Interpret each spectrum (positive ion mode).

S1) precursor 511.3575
(57.071 | 4) "C4H9+";(67.055 | 11) "C5H7+";(69.070 | 30) "C5H9+";(79.055 | 6) "C6H7+";(81.070 | 100) "C6H9+";(83.086 | 9) "C6H11+";(91.054 | 4) "C7H7+";(93.070 | 10) "C7H9+";(95.086 | 35) "C7H11+";(97.102 | 4) "C7H13+"
(105.070 | 6) "C8H9+";(107.086 | 14) "C8H11+";(109.101 | 21) "C8H13+";(119.086 | 6) "C9H11+";(121.102 | 11) "C9H13+";(123.118 | 6) "C9H15+";(133.101 | 4) "C10H13+";(135.117 | 8) "C10H15+";(137.133 | 9) "C10H17+";(147.117 | 9) "C11H15+"
(149.132 | 7) "C11H17+";(163.148 | 4) "C12H19+";(175.860 | 4);(183.080 | 4) "C13H11O+";(187.075 | 35) "C12H11O2+";(225.091 | 16) "C15H13O2+";(227.106 | 9) "C15H15O2+";(251.107 | 10) "C17H15O2+";(265.125 | 6);(303.323 | 13)
(480.007 | 4)
Call: Composition C36H47O2+; not identified further. Class: Prenol lipids. Confidence 0.97. It comes off at 6.5 min.

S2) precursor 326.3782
(57.071 | 9) "C4H9+";(71.075 | 2);(71.086 | 5) "C5H11+";(85.101 | 3) "C6H13+";(88.076 | 10);(117.071 | 1);(120.973 | 1);(182.129 | 1);(186.222 | 12) "C12H28N+ loss of C10H20";(219.064 | 2)
(260.784 | 1);(326.378 | 100) "C22H48N+ precursor"
Call: Composition C22H48N+; not identified further. Class: Organonitrogen compounds. Confidence 0.96. It comes off at 6.5 min.

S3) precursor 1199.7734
(203.143 | 3) "C14H19O+";(219.174 | 39) "C15H23O+ (piece *Cc1cc(C(C)(C)C)c(O)c(C(C)(C)C)c1)";(303.335 | 1);(899.604 | 1);(921.585 | 11) "C56H82NaO9+";(1199.773 | 100) "C73H108NaO12+ precursor"
Call: Antioxidant 1010, CC(C)(C)c1cc(CCC(=O)OCC(COC(=O)CCc2cc(C(C)(C)C)c(O)c(C(C)(C)C)c2)(COC(=O)CCc2cc(C(C)(C)C)c(O)c(C(C)(C)C)c2)COC(=O)CCc2cc(C(C)(C)C)c(O)c(C(C)(C)C)c2)cc(C(C)(C)C)c1O; C73H108O12, [M+Na]+. No standard was run. Confidence 0.93. It comes off at 6.6 min.
Structure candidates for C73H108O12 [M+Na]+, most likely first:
Antioxidant 1010, CC(C)(C)c1cc(CCC(=O)OCC(COC(=O)CCc2cc(C(C)(C)C)c(O)c(C(C)(C)C)c2)(COC(=O)CCc2cc(C(C)(C)C)c(O)c(C(C)(C)C)c2)COC(=O)CCc2cc(C(C)(C)C)c(O)c(C(C)(C)C)c2)cc(C(C)(C)C)c1O: 0.93
none of these: 0.07

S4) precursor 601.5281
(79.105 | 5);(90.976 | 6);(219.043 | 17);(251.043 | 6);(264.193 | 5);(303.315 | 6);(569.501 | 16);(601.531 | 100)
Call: Not annotated. It comes off at 6.7 min.

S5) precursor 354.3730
(53.079 | 3);(57.071 | 28) "C4H9+";(60.045 | 9) "C2H6NO+";(71.086 | 21) "C5H11+";(81.071 | 3) "C6H9+";(85.102 | 12) "C6H13+";(102.092 | 48) "C5H12NO+";(116.107 | 3) "C6H14NO+";(219.037 | 5);(219.061 | 11)
(299.046 | 3);(354.373 | 100) "C23H48NO+ precursor"
Call: C23H48NO+; most likely C23H47NO as [M+H]+. No structure assigned. Confidence 0.94. It comes off at 6.9 min.
Structure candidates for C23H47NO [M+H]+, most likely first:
CCCCCCCCCCCCCCCCCCNC(=O)CC(C)C (in silico): 0.16
none of these: 0.84

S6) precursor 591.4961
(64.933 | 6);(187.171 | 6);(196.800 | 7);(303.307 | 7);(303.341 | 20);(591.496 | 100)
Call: No confident match or formula. It comes off at 7.2 min.

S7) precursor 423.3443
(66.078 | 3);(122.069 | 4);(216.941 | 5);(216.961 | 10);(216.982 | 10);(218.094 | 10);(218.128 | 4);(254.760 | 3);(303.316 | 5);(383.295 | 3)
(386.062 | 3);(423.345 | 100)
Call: No confident match or formula. It comes off at 7.3 min.

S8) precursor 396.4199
(55.055 | 3) "C4H7+";(57.071 | 23) "C4H9+";(58.066 | 1);(60.045 | 3) "C2H6NO+";(67.055 | 1);(69.071 | 16) "C5H9+";(70.066 | 1);(71.086 | 12) "C5H11+";(74.061 | 3) "C3H8NO+";(84.081 | 3) "C5H10N+"
(85.102 | 7) "C6H13+";(97.102 | 1);(98.097 | 1) "C6H12N+";(99.101 | 1);(102.092 | 1) "C5H12NO+";(111.117 | 1) "C8H15+";(126.128 | 2) "C8H16N+";(144.138 | 18) "C8H18NO+";(158.154 | 1);(216.847 | 1)
(268.299 | 1);(286.310 | 1);(378.409 | 4) "C26H52N+ loss of H2O";(396.420 | 100) "C26H54NO+ precursor"
Call: Composition C26H54NO+; not identified further. Confidence 0.99. It comes off at 7.3 min.

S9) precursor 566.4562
(55.055 | 6) "C4H7+";(57.070 | 4);(67.055 | 13) "C5H7+";(69.071 | 53) "C5H9+";(79.055 | 18) "C6H7+";(81.070 | 100) "C6H9+";(83.086 | 5) "C6H11+";(91.055 | 7) "C7H7+";(93.070 | 42) "C7H9+";(94.066 | 3)
(95.086 | 38) "C7H11+";(105.070 | 15) "C8H9+";(107.086 | 32) "C8H11+";(108.081 | 7) "C7H10N+";(109.101 | 25) "C8H13+";(110.060 | 4);(119.086 | 16) "C9H11+";(121.101 | 23) "C9H13+";(123.117 | 10) "C9H15+";(131.086 | 4) "C10H11+"
(133.101 | 12) "C10H13+";(134.096 | 4);(135.117 | 13) "C10H15+";(137.132 | 3);(138.091 | 4);(145.101 | 6) "C11H13+";(147.116 | 11) "C11H15+";(148.113 | 5) "C10H14N+";(149.133 | 8) "C11H17+";(159.117 | 6) "C12H15+"
(160.113 | 4);(161.132 | 4);(173.133 | 3);(217.076 | 18);(303.317 | 4);(548.448 | 13) "C37H58NO2+ loss of H2O"
Call: Tentative composition C37H60NO3+. Confidence 0.81. It comes off at 7.3 min.

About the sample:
Organism: Staphylococcus
Acquired on: Q Exactive HF
Preparation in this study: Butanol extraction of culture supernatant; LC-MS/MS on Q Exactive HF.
This injection: medium: TSB
Title: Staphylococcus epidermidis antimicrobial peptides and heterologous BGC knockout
Keywords: Antimicrobial Peptides, Non-targeted Metabolomics
MassIVE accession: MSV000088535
